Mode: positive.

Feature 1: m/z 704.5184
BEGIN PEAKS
57.070 = 69 C4H9+
69.069 = 47 C5H9+
71.086 = 36 C5H11+
83.086 = 89 C6H11+
85.100 = 61 C6H13+
111.114 = 25
121.098 = 27
137.130 = 24
563.496 = 100 C36H67O4+
564.502 = 49
END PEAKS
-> phosphatidylethanolamine; PE 33:1; C38H74NO8P; [M+H]+. Retention 37.8 min.

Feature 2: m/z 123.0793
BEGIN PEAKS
53.040 = 31
55.053 = 42 C4H7+ loss of C4H4O
67.054 = 31 C5H7+ loss of C3H4O
68.056 = 31
77.037 = 31 C6H5+ loss of C2H6O
81.069 = 60 C6H9+ loss of C2H2O
83.047 = 33 C5H7O+ loss of C3H4
93.069 = 92 C7H9+ loss of CH2O
95.049 = 31 C6H7O+ loss of C2H4
123.079 = 100 precursor
END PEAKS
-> Composition C8H11O+; not identified further. Retention 37.9 min.

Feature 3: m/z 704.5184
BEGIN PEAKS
57.069 = 55 C4H9+
67.054 = 60 C5H7+
71.085 = 63 C5H11+
81.069 = 66 C6H9+
95.085 = 84 C7H11+
109.100 = 49 C8H13+
111.115 = 36 C8H15+
123.115 = 31 C9H15+
153.124 = 31
563.500 = 100 C36H67O4+
END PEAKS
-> Fragments are those of a phosphatidylethanolamine. Mass fits PE 33:1, C38H74NO8P, as [M+H]+. Retention 38.0 min.

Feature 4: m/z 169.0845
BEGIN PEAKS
53.037 = 33 C4H5+
65.038 = 29 C5H5+
71.051 = 29
73.063 = 29
81.070 = 100 C6H9+ loss of C3H4O3
82.071 = 29
85.063 = 29 C5H9O+ loss of C4H4O2
123.044 = 28 C7H7O2+ loss of C2H6O
123.078 = 55 C8H11O+ loss of CH2O2
125.095 = 30 C8H13O+ loss of CO2
END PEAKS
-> Composition C9H13O3+; not identified further. Retention 38.2 min.

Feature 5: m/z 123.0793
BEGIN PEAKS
51.022 = 29 C4H3+ loss of C4H8O
53.038 = 57 C4H5+ loss of C4H6O
55.055 = 57 C4H7+ loss of C4H4O
55.086 = 4
75.047 = 15
77.038 = 100 C6H5+ loss of C2H6O
77.078 = 3
79.053 = 28 C6H7+ loss of C2H4O
106.066 = 28
117.149 = 8
END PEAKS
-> Composition C8H11O+; not identified further. Retention 38.3 min.

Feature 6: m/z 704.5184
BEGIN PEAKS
67.054 = 41 C5H7+
69.069 = 54 C5H9+
81.069 = 41 C6H9+
83.084 = 65 C6H11+
95.085 = 88 C7H11+
97.100 = 44 C7H13+
121.099 = 41
137.131 = 38 C10H17+
563.499 = 100 C36H67O4+
564.503 = 54
END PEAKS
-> Level 3: PE 33:1 | C38H74NO8P | [M+H]+. Retention 38.3 min.

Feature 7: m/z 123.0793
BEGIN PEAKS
53.003 = 47 C3HO+ loss of C5H10
77.037 = 100 C6H5+ loss of C2H6O
77.075 = 4
78.032 = 51
79.054 = 92 C6H7+ loss of C2H4O
79.093 = 6
END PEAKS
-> C8H11O+; most likely C8H10O as [M+H]+. No structure assigned. Retention 38.4 min.
Candidates for C8H10O [M+H]+, with the chance of each: 4-Ethylphenol, CCc1ccc(O)cc1 0.10; 2-Ethylphenol, CCc1ccccc1O 0.04; 2,3-dimethylphenol, Cc1cccc(O)c1C 0.03; 2,5-dimethylphenol, Cc1ccc(C)c(O)c1 0.03; not listed 0.80

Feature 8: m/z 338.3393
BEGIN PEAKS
57.069 = 59 C4H9+
71.086 = 80 C5H11+
83.084 = 29 C6H11+
93.068 = 41 C7H9+
97.064 = 41 C6H9O+
97.100 = 100 C7H13+
123.078 = 21
123.115 = 23 C9H15+
135.114 = 22
178.097 = 22
END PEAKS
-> [M+H]+ of FA 22:1 amide, C22H43NO. Retention 38.4 min.

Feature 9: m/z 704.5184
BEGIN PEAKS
57.069 = 100 C4H9+
88.075 = 23 C4H10NO+
95.085 = 53 C7H11+
97.100 = 33 C7H13+
109.099 = 33 C8H13+
239.234 = 47 C16H31O+
294.273 = 27
295.279 = 24
563.502 = 68 C36H67O4+
564.499 = 29
END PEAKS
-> phosphatidylethanolamine; PE 33:1; C38H74NO8P; [M+H]+. Retention 38.4 min.

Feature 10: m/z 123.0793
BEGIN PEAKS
55.054 = 82 C4H7+ loss of C4H4O
67.054 = 63 C5H7+ loss of C3H4O
69.034 = 16
78.031 = 16
79.054 = 16 C6H7+ loss of C2H4O
83.058 = 16
93.068 = 16
94.064 = 16
107.070 = 16
123.081 = 100 precursor
END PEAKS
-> Composition C8H11O+; not identified further. Retention 38.5 min.
Candidates for C8H10O [M+H]+, with the chance of each: dispiro[2.0.24.23]octan-7-one, O=C1CC2(CC2)C12CC2 0.30; 1-prop-1-ynyl-3-oxabicyclo[3.1.0]hexane, CC#CC12COCC1C2 0.07; 4-methyl-3,4-dihydro-2H-cyclopenta[b]furan, CC1C=CC2=C1CCO2 0.07; not listed 0.56

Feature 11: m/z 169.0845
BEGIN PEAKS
53.039 = 32
55.055 = 34 C4H7+
67.053 = 100 C5H7+
77.038 = 33 C6H5+ loss of C3H8O3
79.054 = 50 C6H7+ loss of C3H6O3
81.069 = 99 C6H9+ loss of C3H4O3
85.067 = 32
109.064 = 33 C7H9O+ loss of C2H4O2
111.042 = 33 C6H7O2+ loss of C3H6O
113.057 = 32
END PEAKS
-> C9H13O3+; most likely C9H12O3 as [M+H]+. No structure assigned. Retention 38.5 min.
Candidates for C9H12O3 [M+H]+, with the chance of each: prop-2-ynyl 5-oxohexanoate, C#CCOC(=O)CCCC(C)=O 0.15; 3,5-dimethyl-5-(2-oxopropyl)furan-2-one, CC(=O)CC1(C)C=C(C)C(=O)O1 0.04; not listed 0.81

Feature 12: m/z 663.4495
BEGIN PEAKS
121.100 = 7 C9H13+
429.087 = 5
495.263 = 21 C30H40O4P+
551.323 = 49 C34H48O4P+
552.328 = 38
553.331 = 6
607.385 = 100 C38H56O4P+ loss of C4H8
608.390 = 49
609.393 = 5
663.449 = 66 precursor
END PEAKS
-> Composition C42H64O4P+; not identified further. Retention 38.7 min.

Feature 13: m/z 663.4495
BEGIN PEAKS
495.265 = 22 C30H40O4P+
496.267 = 11 C30H41O4P+•
551.324 = 75 C34H48O4P+
552.326 = 19
607.386 = 100 C38H56O4P+ loss of C4H8
607.784 = 6
608.389 = 28
609.391 = 6
648.543 = 7
663.450 = 64 precursor
END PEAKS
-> Composition C42H64O4P+; not identified further. Retention 38.8 min.

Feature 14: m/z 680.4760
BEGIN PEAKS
439.200 = 3
551.326 = 19 C34H48O4P+
607.385 = 38 C38H56O4P+ loss of C4H11N
608.391 = 20 C38H57O4P+•
609.393 = 3
663.447 = 100 C42H64O4P+ loss of NH3
664.454 = 58 C42H65O4P+•
665.454 = 14 C41H64NO4P+•
END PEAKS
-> Composition C42H67NO4P+; not identified further. This ion alone may not settle the call. Retention 38.8 min.

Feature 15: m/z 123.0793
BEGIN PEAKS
51.021 = 30
52.025 = 34
54.009 = 33
77.038 = 100 C6H5+ loss of C2H6O
79.053 = 36 C6H7+ loss of C2H4O
95.049 = 32 C6H7O+ loss of C2H4
107.069 = 32
109.069 = 23
END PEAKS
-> C8H11O+; most likely C8H10O as [M+H]+. No structure assigned. Retention 39.0 min.
Candidates for C8H10O [M+H]+, with the chance of each: 2-Ethylphenol, CCc1ccccc1O 0.39; Ethyl phenyl ether, CCOc1ccccc1 0.04; not listed 0.57

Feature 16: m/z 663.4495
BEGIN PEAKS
439.198 = 12
495.261 = 26
551.324 = 46
552.329 = 27 C34H49O4P+•
553.327 = 6
607.387 = 91 C38H56O4P+ loss of C4H8
608.391 = 54 C38H57O4P+•
609.400 = 15 C38H58O4P+ loss of C4H6
648.706 = 5
663.448 = 100 precursor
END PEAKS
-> [M+H]+ of C42H63O4P. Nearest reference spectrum Tris(2,4-di-tert-butylphenyl)phosphate, CC(C)(C)c1ccc(OP(=O)(Oc2ccc(C(C)(C)C)cc2C(C)(C)C)Oc2ccc(C(C)(C)C)cc2C(C)(C)C)c(C(C)(C)C)c1; the fit is partial, so an isomer is as likely. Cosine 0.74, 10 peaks. Retention 39.0 min.

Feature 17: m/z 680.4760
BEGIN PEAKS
57.070 = 6 C4H9+
320.203 = 3
551.322 = 24 C34H48O4P+
552.333 = 5
607.385 = 39 C38H56O4P+ loss of C4H11N
608.388 = 14
663.449 = 100 C42H64O4P+ loss of NH3
663.555 = 4
664.455 = 49
665.456 = 11
END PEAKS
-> Composition C42H67NO4P+; not identified further. This ion alone may not settle the call. Retention 39.1 min.

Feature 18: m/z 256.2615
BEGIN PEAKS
67.053 = 20 C5H7+
69.070 = 11 C5H9+
71.048 = 13 C4H7O+
74.061 = 20
88.075 = 19 C4H10NO+
97.065 = 20 C6H9O+
97.099 = 11 C7H13+
102.091 = 20 C5H12NO+
116.104 = 19
256.262 = 100 precursor
END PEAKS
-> C16H34NO+; most likely C16H33NO as [M+H]+. No structure assigned. Retention 39.2 min.

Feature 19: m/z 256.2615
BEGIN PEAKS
57.069 = 69 C4H9+
69.070 = 13 C5H9+
71.049 = 26 C4H7O+
81.070 = 14 C6H9+
88.075 = 65 C4H10NO+
110.106 = 13
121.062 = 13
130.119 = 13
175.075 = 13
256.261 = 100 precursor
END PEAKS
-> C16H34NO+; most likely C16H33NO as [M+H]+. No structure assigned. Retention 39.2 min.

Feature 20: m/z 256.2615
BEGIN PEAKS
55.053 = 14 C4H7+
57.070 = 37 C4H9+
69.069 = 20 C5H9+
74.059 = 54 C3H8NO+
88.075 = 77 C4H10NO+
89.078 = 13
93.070 = 26 C7H9+
102.090 = 29 C5H12NO+
108.086 = 13
256.262 = 100 precursor
END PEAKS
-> C16H34NO+; most likely C16H33NO as [M+H]+. No structure assigned. Retention 39.3 min.
Candidates for C16H33NO [M+H]+, with the chance of each: Palmitamide, CCCCCCCCCCCCCCCC(N)=O 0.24; not listed 0.76

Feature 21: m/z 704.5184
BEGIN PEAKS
69.070 = 58 C5H9+
81.070 = 64 C6H9+
83.086 = 100 C6H11+
85.101 = 69 C6H13+
95.085 = 66 C7H11+
97.100 = 49 C7H13+
135.115 = 58
239.234 = 58 C16H31O+
563.501 = 97 C36H67O4+
564.500 = 76
END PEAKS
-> phosphatidylethanolamine; PE 33:1; C38H74NO8P; [M+H]+. Retention 39.6 min.

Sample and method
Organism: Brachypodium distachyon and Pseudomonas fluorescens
Acquired on: 6520 Quadrupole Time-of-Flight LC/MS
Run details: material: plant growth solution; strain: Bd21 and SBW25
Study: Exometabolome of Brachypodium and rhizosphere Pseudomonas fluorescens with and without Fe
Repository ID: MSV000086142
